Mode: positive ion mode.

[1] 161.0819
> 20 %: 161.0822 [C8H9N4+ precursor],134.0712 [C7H8N3+ (loss of HCN)],121.0634 [C6H7N3+•],120.0556 [C6H6N3+ (loss of C2H3N)],119.0603 [C7H7N2+ (loss of CH2N2)],96.0443,93.0447 [C5H5N2+ (loss of C3H4N2)] | 5–20 %: 111.0552,108.0555 [C5H6N3+ (loss of C3H3N)],107.0604 [C6H7N2+ (loss of C2H2N2)],95.0603 [C5H7N2+ (loss of C3H2N2)],92.0494 [C6H6N+ (loss of C2H3N3)],79.0292 [C4H3N2+ (loss of C4H6N2)] | ≤ 5 %: 136.0506
Annotation: Composition C8H9N4+; not identified further. It comes off at 12 s.

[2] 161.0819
> 20 %: 161.0821 [C8H9N4+ precursor],121.0633 [C6H7N3+•],120.0555 [C6H6N3+ (loss of C2H3N)],96.0443,93.0447 [C5H5N2+ (loss of C3H4N2)] | 5–20 %: 134.0711 [C7H8N3+ (loss of HCN)],119.0603 [C7H7N2+ (loss of CH2N2)],111.0551,108.0555 [C5H6N3+ (loss of C3H3N)],107.0603 [C6H7N2+ (loss of C2H2N2)],95.0603 [C5H7N2+ (loss of C3H2N2)],92.0494 [C6H6N+ (loss of C2H3N3)],79.0292 [C4H3N2+ (loss of C4H6N2)] | ≤ 5 %: 136.0503
Annotation: Composition C8H9N4+; not identified further. It comes off at 17 s.

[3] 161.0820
> 20 %: 161.0821 [C8H9N4+ precursor],121.0633 [C6H7N3+•],120.0555 [C6H6N3+ (loss of C2H3N)],119.0603 [C7H7N2+ (loss of CH2N2)],96.0443,93.0447 [C5H5N2+ (loss of C3H4N2)] | 5–20 %: 136.0505,134.0712 [C7H8N3+ (loss of HCN)],111.0552,108.0555 [C5H6N3+ (loss of C3H3N)],107.0603 [C6H7N2+ (loss of C2H2N2)],95.0603 [C5H7N2+ (loss of C3H2N2)],92.0494 [C6H6N+ (loss of C2H3N3)],79.0292 [C4H3N2+ (loss of C4H6N2)]
Annotation: Composition C8H9N4+; not identified further. It comes off at 28 s.

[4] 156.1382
> 20 %: 156.1382 [C9H18NO+ precursor],83.0492 [C5H7O+ (loss of C4H11N)] | 5–20 %: 114.0549 | ≤ 5 %: 139.1114 [C9H15O+ (loss of NH3)],138.0912,138.0548,132.9779,130.9819,116.9660,113.9637,110.0600,84.0809 [C5H10N+ (loss of C4H8O)]
Annotation: Composition C9H18NO+; not identified further. It comes off at 56 s.

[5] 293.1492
> 20 %: 293.1505 [C15H21N2O4+ precursor] | 5–20 %: 275.1387 [C15H19N2O3+ (loss of H2O)] | ≤ 5 %: 276.1247,275.1003,258.1125 [C15H16NO3+ (loss of H2O + NH3)],248.1292,198.0760 [C9H12NO4+ (loss of C6H9N)],187.1113 [C13H15O+ (loss of C2H6N2O3)],170.0808 [C8H12NO3+ (loss of C7H9NO)],164.0702 [C9H10NO2+ (loss of C6H11NO2)],141.0546 [C7H9O3+ (loss of C8H12N2O)],136.0761 [C8H10NO+ (loss of C7H11NO3)],127.0499 [C5H7N2O2+ (loss of C10H14O2)],110.0600 [C6H8NO+ (loss of C9H13NO3)]
Annotation: Composition C15H21N2O4+; not identified further. It comes off at 141 s.
Candidates for C15H20N2O4 [M+H]+, with the chance of each: Epiderstatin, CC1CC(C)C(O)=NC1=CC(=O)CC1CC(=O)N=C(O)C1: 0.24 | Bripiodionen, CC(C)C1OC(=C2C(=O)C(CC(N)=O)N=C2O)C=CC1C: 0.18 | CC1CC(C)C(O)=C(C(=N)CC2CC(=O)NC(=O)C2)C1=O: 0.07 | CC1(C)CC(=O)C(C(=N)CC2CC(=O)NC(=O)C2)=C(O)C1: 0.05 | other: 0.46

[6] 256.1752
> 20 %: 239.1490 [C10H23O6+ (loss of NH3)],133.0859 [C6H13O3+ from *CCOCCOCCO],89.0597 [C4H9O2+ from *CCOCCO] | 5–20 %: 177.1122 [C8H17O4+ from *CCOCCOCCOCCO],151.0965 [C6H15O4+ from *OCCOCCOCCO] | ≤ 5 %: 195.1227 [C8H19O5+ from *OCCOCCOCCOCCO]
Annotation: pentaethylene glycol, OCCOCCOCCOCCOCCO; C10H22O6, [M+NH4]+. No standard was run. Class: Organooxygen compounds. It comes off at 142 s.
Candidates for C10H22O6 [M+NH4]+, with the chance of each: pentaethylene glycol, OCCOCCOCCOCCOCCO: 0.91 | other: 0.09

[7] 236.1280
> 20 %: 236.1275 [C13H18NO3+ precursor],218.1176 [C13H16NO2+ (loss of H2O)],200.1070 [C13H14NO+ (loss of 2 H2O)] | 5–20 %: 174.1276 [C12H16N+ (loss of CH2O3)],172.1119 [C12H14N+ (loss of CH2O2 + H2O)] | ≤ 5 %: 190.1222 [C12H16NO+ (loss of CH2O2)],159.1044
Annotation: C13H18NO3+; most likely C13H17NO3 as [M+H]+. No structure assigned. It comes off at 143 s.
Candidates for C13H17NO3 [M+H]+, with the chance of each: Virosine B, O=C1C=C2CC3C(O)CC2(O1)C1CCCCN31: 0.08 | O=C1C=C2CC(O)C3CC2(O1)C1CCCCN31: 0.04 | other: 0.88

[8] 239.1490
> 20 %: 133.0859 [C6H13O3+ (loss of C4H10O3)],89.0597 [C4H9O2+ (loss of C6H14O4)] | 5–20 %: 239.1504 [C10H23O6+ precursor] | ≤ 5 %: 177.1121 [C8H17O4+ (loss of C2H6O2)]
Annotation: Composition C10H23O6+; not identified further. Class: Organooxygen compounds. Possibly formed in the source. It comes off at 144 s.

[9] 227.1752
> 20 %: 227.1754 [C12H23N2O2+ precursor],209.1648 [C12H21N2O+ (loss of H2O)] | 5–20 %: 114.0913 [C6H12NO+ (loss of C6H11NO)],96.0807 [C6H10N+ (loss of C6H13NO2)] | ≤ 5 %: 209.1291,113.1072 [C6H13N2+ (loss of C6H10O2)],90.9766,79.0543 [C6H7+ (loss of C6H16N2O2)]
Annotation: Composition C12H23N2O2+; not identified further. It comes off at 146 s.

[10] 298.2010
> 20 %: 298.2013 [C16H28NO4+ precursor],280.1907 [C16H26NO3+ (loss of H2O)],186.1124 [C9H16NO3+ (loss of C7H12O)],126.0549 [C6H8NO2+ (loss of C10H20O2)] | 5–20 %: 281.1489,253.1258,240.1602 [C13H22NO3+ (loss of C3H6O)],168.1017 [C9H14NO2+ (loss of C7H14O2)],137.0960 [C9H13O+ (loss of C7H15NO3)],83.0858 [C6H11+] | ≤ 5 %: 133.0861,121.1011 [C9H13+ (loss of C7H15NO4)],95.0855 [C7H11+],88.0393 [C3H6NO2+]
Annotation: Composition C16H28NO4+; not identified further. It comes off at 146 s.

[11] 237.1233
> 20 %: 237.1232 [C12H17N2O3+ precursor],125.0709 [C6H9N2O+ (loss of C6H8O2)] | 5–20 %: 220.0941,219.1131 [C12H15N2O2+ (loss of H2O)],192.1014 [C11H14NO2+ (loss of CH3NO)] | ≤ 5 %: 209.1279 [C11H17N2O2+ (loss of CO)],178.0863 [C10H12NO2+ (loss of C2H5NO)],177.0893,176.0703 [C10H10NO2+ (loss of C2H7NO)],164.0701 [C9H10NO2+ (loss of C3H7NO)],150.0915 [C9H12NO+ (loss of C3H5NO2)],148.0754 [C9H10NO+ (loss of C3H7NO2)],136.0757 [C8H10NO+ (loss of C4H7NO2)],124.0757 [C7H10NO+ (loss of C5H7NO2)]
Annotation: Composition C12H17N2O3+; not identified further. It comes off at 149 s.

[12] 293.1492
> 20 %: 293.1497 [C15H21N2O4+ precursor] | 5–20 %: 275.1389 [C15H19N2O3+ (loss of H2O)] | ≤ 5 %: 276.1278,263.1391 [C14H19N2O3+ (loss of CH2O)],252.1236 [C13H18NO4+ (loss of C2H3N)],248.1269,247.1432 [C14H19N2O2+ (loss of CH2O2)],247.1077 [C13H15N2O3+ (loss of C2H6O)],230.1186,187.1117 [C13H15O+ (loss of C2H6N2O3)],175.1115 [C12H15O+ (loss of C3H6N2O3)],140.0704 [C7H10NO2+ (loss of C8H11NO2)],136.0757 [C8H10NO+ (loss of C7H11NO3)],124.0758 [C7H10NO+ (loss of C8H11NO3)]
Annotation: Composition C15H21N2O4+; not identified further. It comes off at 150 s.
Candidates for C15H20N2O4 [M+H]+, with the chance of each: Bripiodionen, CC(C)C1OC(=C2C(=O)C(CC(N)=O)N=C2O)C=CC1C: 0.19 | Epiderstatin, CC1CC(C)C(O)=NC1=CC(=O)CC1CC(=O)N=C(O)C1: 0.12 | other: 0.69

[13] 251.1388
> 20 %: 251.1389 [C13H19N2O3+ precursor] | 5–20 %: 234.1123 [C13H16NO3+ (loss of NH3)],233.1290 [C13H17N2O2+ (loss of H2O)],206.1174 [C12H16NO2+ (loss of CH3NO)],178.1227 [C11H16NO+ (loss of C2H3NO2)] | ≤ 5 %: 205.1364,205.0384,192.1014 [C11H14NO2+ (loss of C2H5NO)],188.1071 [C12H14NO+ (loss of CH5NO2)],187.0280,164.1067 [C10H14NO+ (loss of C3H5NO2)],150.0919 [C9H12NO+ (loss of C4H7NO2)],136.0756 [C8H10NO+ (loss of C5H9NO2)],124.0757 [C7H10NO+ (loss of C6H9NO2)]
Annotation: C13H19N2O3+; most likely C13H18N2O3 as [M+H]+. No structure assigned. It comes off at 151 s.

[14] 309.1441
> 20 %: 309.1443 [C15H21N2O5+ precursor],291.1333 [C15H19N2O4+ (loss of H2O)] | 5–20 %: 292.1215,273.1197,268.1143,264.1252,263.1387 [C14H19N2O3+ (loss of CH2O2)],248.1267,246.1116 [C14H16NO3+ (loss of CH5NO2)],124.0758 [C7H10NO+ (loss of C8H11NO4)],81.0699 [C6H9+] | ≤ 5 %: 218.1181 [C13H16NO2+ (loss of C2H5NO3)],150.0530,147.0917 [C9H11N2+ (loss of C6H10O5)]
Annotation: Composition C15H21N2O5+; not identified further. It comes off at 152 s.

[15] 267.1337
> 20 %: 267.1341 [C13H19N2O4+ precursor],250.1061,249.1243 [C13H17N2O3+ (loss of H2O)] | 5–20 %: 232.0969 [C13H14NO3+ (loss of H2O + NH3)],222.1121 [C12H16NO3+ (loss of CH3NO)],221.1320,206.1166 [C12H16NO2+ (loss of CH3NO2)],204.1015 [C12H14NO2+ (loss of CH5NO2)],180.1019 [C10H14NO2+ (loss of C3H5NO2)],166.0861 [C9H12NO2+ (loss of C4H7NO2)],138.0912 [C8H12NO+ (loss of C5H7NO3)],124.0755 [C7H10NO+ (loss of C6H9NO3)] | ≤ 5 %: 208.0964 [C11H14NO3+ (loss of C2H5NO)],161.0961 [C11H13O+ (loss of C2H6N2O3)]
Annotation: Composition C13H19N2O4+; not identified further. It comes off at 153 s.

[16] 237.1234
> 20 %: 237.1234 [C12H17N2O3+ precursor] | 5–20 %: 220.0964 [C12H14NO3+ (loss of NH3)],219.1135 [C12H15N2O2+ (loss of H2O)],192.1014 [C11H14NO2+ (loss of CH3NO)],164.0705 [C9H10NO2+ (loss of C3H7NO)] | ≤ 5 %: 209.1287 [C11H17N2O2+ (loss of CO)],179.0818 [C9H11N2O2+ (loss of C3H6O)],178.0861 [C10H12NO2+ (loss of C2H5NO)],176.1067 [C11H14NO+ (loss of CH3NO2)],174.0909 [C11H12NO+ (loss of CH5NO2)],150.0910 [C9H12NO+ (loss of C3H5NO2)],139.0865 [C7H11N2O+ (loss of C5H6O2)],136.0757 [C8H10NO+ (loss of C4H7NO2)],124.0757 [C7H10NO+ (loss of C5H7NO2)]
Annotation: Composition C12H17N2O3+; not identified further. It comes off at 155 s.

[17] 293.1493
> 20 %: 293.1502 [C15H21N2O4+ precursor] | 5–20 %: 276.1244,275.1389 [C15H19N2O3+ (loss of H2O)],234.1345 | ≤ 5 %: 258.1132 [C15H16NO3+ (loss of H2O + NH3)],252.1195,248.1264,247.1460,232.1327 [C14H18NO2+ (loss of CH3NO2)],231.1504,230.1193,215.1073 [C14H15O2+ (loss of CH6N2O2)],187.1121 [C13H15O+ (loss of C2H6N2O3)],124.0757 [C7H10NO+ (loss of C8H11NO3)]
Annotation: C15H21N2O4+; most likely C15H20N2O4 as [M+H]+. No structure assigned. It comes off at 155 s.
Candidates for C15H20N2O4 [M+H]+, with the chance of each: Fusarochromanone, CC1(C)CC(=O)c2c(ccc(C(=O)CC(N)CO)c2N)O1: 0.43 | Bripiodionen, CC(C)C1OC(=C2C(=O)C(CC(N)=O)N=C2O)C=CC1C: 0.17 | other: 0.40

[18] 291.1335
> 20 %: 291.1344 [C15H19N2O4+ precursor] | 5–20 %: 274.1088,273.1234 [C15H17N2O3+ (loss of H2O)],245.1309 | ≤ 5 %: 274.1441,273.1586,259.1144,250.1058,247.1805,246.1106,230.1182 [C14H16NO2+ (loss of CH3NO2)],228.1015 [C14H14NO2+ (loss of CH5NO2)],217.0972 [C12H13N2O2+ (loss of C3H6O2)],136.0758 [C8H10NO+ (loss of C7H9NO3)]
Annotation: Composition C15H19N2O4+; not identified further. It comes off at 157 s.

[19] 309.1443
> 20 %: 309.1439 [C15H21N2O5+ precursor],291.1340 [C15H19N2O4+ (loss of H2O)] | 5–20 %: 292.1192,274.1068 [C15H16NO4+ (loss of H2O + NH3)],273.1255,264.1242,246.1127 [C14H16NO3+ (loss of CH5NO2)],218.1176 [C13H16NO2+ (loss of C2H5NO3)],124.0758 [C7H10NO+ (loss of C8H11NO4)] | ≤ 5 %: 263.1397 [C14H19N2O3+ (loss of CH2O2)],232.0959 [C13H14NO3+ (loss of C2H7NO2)],189.0902 [C12H13O2+ (loss of C3H8N2O3)],145.1013 [C11H13+ (loss of C4H8N2O5)],114.0914 [C6H12NO+ (loss of C9H9NO4)]
Annotation: Composition C15H21N2O5+; not identified further. It comes off at 158 s.

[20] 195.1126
> 20 %: 195.1130 [C10H15N2O2+ precursor],177.1021 [C10H13N2O+ (loss of H2O)] | 5–20 %: 150.0913 [C9H12NO+ (loss of CH3NO)],138.0660
Annotation: Composition C10H15N2O2+; not identified further. It comes off at 160 s.

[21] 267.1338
> 20 %: 267.1340 [C13H19N2O4+ precursor],250.1061,249.1234 [C13H17N2O3+ (loss of H2O)] | 5–20 %: 249.1597,232.0966 [C13H14NO3+ (loss of H2O + NH3)],222.1118 [C12H16NO3+ (loss of CH3NO)],221.1641,221.1306,204.1021 [C12H14NO2+ (loss of CH5NO2)],124.0756 [C7H10NO+ (loss of C6H9NO3)] | ≤ 5 %: 208.0963 [C11H14NO3+ (loss of C2H5NO)],206.1170 [C12H16NO2+ (loss of CH3NO2)],180.1019 [C10H14NO2+ (loss of C3H5NO2)],178.1226 [C11H16NO+ (loss of C2H3NO3)]
Annotation: Composition C13H19N2O4+; not identified further. It comes off at 161 s.

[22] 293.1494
> 20 %: 293.1499 [C15H21N2O4+ precursor],157.0859 [C8H13O3+ (loss of C7H8N2O)] | 5–20 %: 276.1216,275.1393 [C15H19N2O3+ (loss of H2O)],231.1497 [C14H19N2O+ (loss of CH2O3)],216.1228 [C10H18NO4+ (loss of C5H3N)],125.0599 [C7H9O2+ (loss of C8H12N2O2)] | ≤ 5 %: 261.1230 [C14H17N2O3+ (loss of CH4O)],258.1109,257.1268,252.1200,248.1270,247.1466,230.1170 [C14H16NO2+ (loss of CH5NO2)]
Annotation: Composition C15H21N2O4+; not identified further. It comes off at 161 s.

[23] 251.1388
> 20 %: 251.1390 [C13H19N2O3+ precursor] | 5–20 %: 234.1123 [C13H16NO3+ (loss of NH3)],233.1293 [C13H17N2O2+ (loss of H2O)],206.1177 [C12H16NO2+ (loss of CH3NO)],140.0705 [C7H10NO2+ (loss of C6H9NO)],122.0599 [C7H8NO+ (loss of C6H11NO2)] | ≤ 5 %: 205.1368,192.1016 [C11H14NO2+ (loss of C2H5NO)],190.1224 [C12H16NO+ (loss of CH3NO2)],188.1070 [C12H14NO+ (loss of CH5NO2)],164.1067 [C10H14NO+ (loss of C3H5NO2)],154.0863 [C8H12NO2+ (loss of C5H7NO)],145.1008 [C11H13+ (loss of C2H6N2O3)],124.0757 [C7H10NO+ (loss of C6H9NO2)]
Annotation: Composition C13H19N2O3+; not identified further. It comes off at 162 s.

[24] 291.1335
> 20 %: 291.1344 [C15H19N2O4+ precursor] | 5–20 %: 273.1232 [C15H17N2O3+ (loss of H2O)],246.1116 [C14H16NO3+ (loss of CH3NO)],245.1297 | ≤ 5 %: 274.1433,274.1052,273.1586,263.1388 [C14H19N2O3+ (loss of CO)],259.1151,230.1175 [C14H16NO2+ (loss of CH3NO2)],148.0755 [C9H10NO+ (loss of C6H9NO3)],139.0755 [C8H11O2+ (loss of C7H8N2O2)],124.0756 [C7H10NO+ (loss of C8H9NO3)],110.0602 [C6H8NO+ (loss of C9H11NO3)]
Annotation: Composition C15H19N2O4+; not identified further. It comes off at 163 s.

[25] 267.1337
> 20 %: 267.1342 [C13H19N2O4+ precursor],250.1066 [C13H16NO4+ (loss of NH3)] | 5–20 %: 249.1245,222.1119 [C12H16NO3+ (loss of CH3NO)],204.1017 [C12H14NO2+ (loss of CH5NO2)],124.0756 [C7H10NO+ (loss of C6H9NO3)] | ≤ 5 %: 239.1396 [C12H19N2O3+ (loss of CO)],232.0960 [C13H14NO3+ (loss of H2O + NH3)],208.0972 [C11H14NO3+ (loss of C2H5NO)],206.1174 [C12H16NO2+ (loss of CH3NO2)],194.1172 [C11H16NO2+ (loss of C2H3NO2)],180.1018 [C10H14NO2+ (loss of C3H5NO2)],176.1070 [C11H14NO+ (loss of C2H5NO3)],110.0601 [C6H8NO+ (loss of C7H11NO3)]
Annotation: Composition C13H19N2O4+; not identified further. It comes off at 167 s.

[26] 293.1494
> 20 %: 293.1498 [C15H21N2O4+ precursor] | 5–20 %: 276.1247,275.1392 [C15H19N2O3+ (loss of H2O)],231.1496 [C14H19N2O+ (loss of CH2O3)] | ≤ 5 %: 261.1241 [C14H17N2O3+ (loss of CH4O)],258.1113,257.1269,252.1212,249.1586,248.1259,247.1472,230.1179 [C14H16NO2+ (loss of CH5NO2)],187.1114 [C13H15O+ (loss of C2H6N2O3)],124.0758 [C7H10NO+ (loss of C8H11NO3)]
Annotation: Composition C15H21N2O4+; not identified further. It comes off at 168 s.
Candidates for C15H20N2O4 [M+H]+, with the chance of each: Bripiodionen, CC(C)C1OC(=C2C(=O)C(CC(N)=O)N=C2O)C=CC1C: 0.08 | Epiderstatin, CC1CC(C)C(O)=NC1=CC(=O)CC1CC(=O)N=C(O)C1: 0.04 | other: 0.88

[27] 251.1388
> 20 %: 251.1390 [C13H19N2O3+ precursor],234.1123 [C13H16NO3+ (loss of NH3)],140.0705 [C7H10NO2+ (loss of C6H9NO)] | 5–20 %: 233.1288 [C13H17N2O2+ (loss of H2O)],206.1174 [C12H16NO2+ (loss of CH3NO)],139.0864 [C7H11N2O+ (loss of C6H8O2)],122.0599 [C7H8NO+ (loss of C6H11NO2)] | ≤ 5 %: 216.1020 [C13H14NO2+ (loss of H2O + NH3)],208.1325 [C12H18NO2+ (loss of HNCO)],192.1017 [C11H14NO2+ (loss of C2H5NO)],189.0905 [C12H13O2+ (loss of CH6N2O)],188.1066 [C12H14NO+ (loss of CH5NO2)],178.1227 [C11H16NO+ (loss of C2H3NO2)],94.0651 [C6H8N+ (loss of C7H11NO3)]
Annotation: C13H19N2O3+; most likely C13H18N2O3 as [M+H]+. No structure assigned. It comes off at 168 s.

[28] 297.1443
> 20 %: 297.1438 [C14H21N2O5+ precursor],280.1175 [C14H18NO5+ (loss of NH3)],279.1347 [C14H19N2O4+ (loss of H2O)],252.1218,250.9387,232.9281 | 5–20 %: 262.1070 [C14H16NO4+ (loss of H2O + NH3)],261.1216,234.1123 [C13H16NO3+ (loss of CH5NO2)],208.1333 [C12H18NO2+ (loss of C2H3NO3)],204.9331,190.1226 [C12H16NO+ (loss of C2H5NO4)],180.1382 [C11H18NO+ (loss of C3H3NO4)],110.0600 [C6H8NO+ (loss of C8H13NO4)]
Annotation: Composition C14H21N2O5+; not identified further. It comes off at 170 s.

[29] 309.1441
> 20 %: 309.1436 [C15H21N2O5+ precursor],291.1338 [C15H19N2O4+ (loss of H2O)] | 5–20 %: 292.1161,274.1059,273.1216,264.1206,263.1401,246.1119 [C14H16NO3+ (loss of CH5NO2)],190.0861 [C11H12NO2+ (loss of C4H9NO3)],180.0654 [C9H10NO3+ (loss of C6H11NO2)],154.0863 [C8H12NO2+ (loss of C7H9NO3)],152.0706 [C8H10NO2+ (loss of C7H11NO3)],148.0755 [C9H10NO+ (loss of C6H11NO4)] | ≤ 5 %: 231.0997
Annotation: Composition C15H21N2O5+; not identified further. It comes off at 171 s.

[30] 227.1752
> 20 %: 227.1752 [C12H23N2O2+ precursor],209.1647 [C12H21N2O+ (loss of H2O)],100.1120 [C6H14N+ (loss of C6H9NO2)] | 5–20 %: 182.1174 [C10H16NO2+ (loss of C2H7N)] | ≤ 5 %: 83.0856 [C6H11+ (loss of C6H12N2O2)]
Annotation: Composition C12H23N2O2+; not identified further. It comes off at 173 s.

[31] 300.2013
> 20 %: 283.1748 [C12H27O7+ (loss of NH3)],133.0857 [C6H13O3+ from *CCOCCOCCO],89.0596 [C4H9O2+ from *CCOCCO] | 5–20 %: 177.1119
Annotation: Hexaethylene glycol, OCCOCCOCCOCCOCCOCCO; C12H26O7, [M+NH4]+. No standard was run. Class: Organooxygen compounds. It comes off at 174 s.
Candidates for C12H26O7 [M+NH4]+, with the chance of each: Hexaethylene glycol, OCCOCCOCCOCCOCCOCCO: 0.95 | other: 0.05

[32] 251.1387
> 20 %: 251.1390 [C13H19N2O3+ precursor],206.1175 [C12H16NO2+ (loss of CH3NO)] | 5–20 %: 234.1122 [C13H16NO3+ (loss of NH3)],233.1291 [C13H17N2O2+ (loss of H2O)] | ≤ 5 %: 192.1017 [C11H14NO2+ (loss of C2H5NO)],190.1228 [C12H16NO+ (loss of CH3NO2)],188.1068 [C12H14NO+ (loss of CH5NO2)],178.1228 [C11H16NO+ (loss of C2H3NO2)],164.1069 [C10H14NO+ (loss of C3H5NO2)],150.0909 [C9H12NO+ (loss of C4H7NO2)],145.1009 [C11H13+ (loss of C2H6N2O3)],138.0910 [C8H12NO+ (loss of C5H7NO2)],136.0759 [C8H10NO+ (loss of C5H9NO2)],124.0755 [C7H10NO+ (loss of C6H9NO2)]
Annotation: C13H19N2O3+; most likely C13H18N2O3 as [M+H]+. No structure assigned. It comes off at 175 s.

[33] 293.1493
> 20 %: 293.1502 [C15H21N2O4+ precursor] | 5–20 %: 276.1205,275.1393 [C15H19N2O3+ (loss of H2O)],124.0757 [C7H10NO+ (loss of C8H11NO3)] | ≤ 5 %: 261.1343,258.1124 [C15H16NO3+ (loss of H2O + NH3)],252.1211,248.1277 [C14H18NO3+ (loss of CH3NO)],247.1437 [C14H19N2O2+ (loss of CH2O2)],235.1442 [C13H19N2O2+ (loss of C2H2O2)],230.1179 [C14H16NO2+ (loss of CH5NO2)],187.1119 [C13H15O+ (loss of C2H6N2O3)],159.1169 [C12H15+ (loss of C3H6N2O4)],136.0756 [C8H10NO+ (loss of C7H11NO3)]
Annotation: Composition C15H21N2O4+; not identified further. It comes off at 175 s.
Candidates for C15H20N2O4 [M+H]+, with the chance of each: Bripiodionen, CC(C)C1OC(=C2C(=O)C(CC(N)=O)N=C2O)C=CC1C: 0.08 | Epiderstatin, CC1CC(C)C(O)=NC1=CC(=O)CC1CC(=O)N=C(O)C1: 0.04 | other: 0.88

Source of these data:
Source given for the study: environmental samples
Acquired on: Q Exactive
Study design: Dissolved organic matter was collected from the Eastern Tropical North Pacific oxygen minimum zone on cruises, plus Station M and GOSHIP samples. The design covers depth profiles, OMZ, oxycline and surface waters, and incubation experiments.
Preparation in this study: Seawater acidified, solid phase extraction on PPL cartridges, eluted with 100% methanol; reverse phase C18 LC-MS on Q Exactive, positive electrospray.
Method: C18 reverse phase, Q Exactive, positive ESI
Extract: solid phase extraction (PPL), methanol
Material: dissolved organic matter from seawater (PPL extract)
Study: Lab ETNP 2017 and 2018
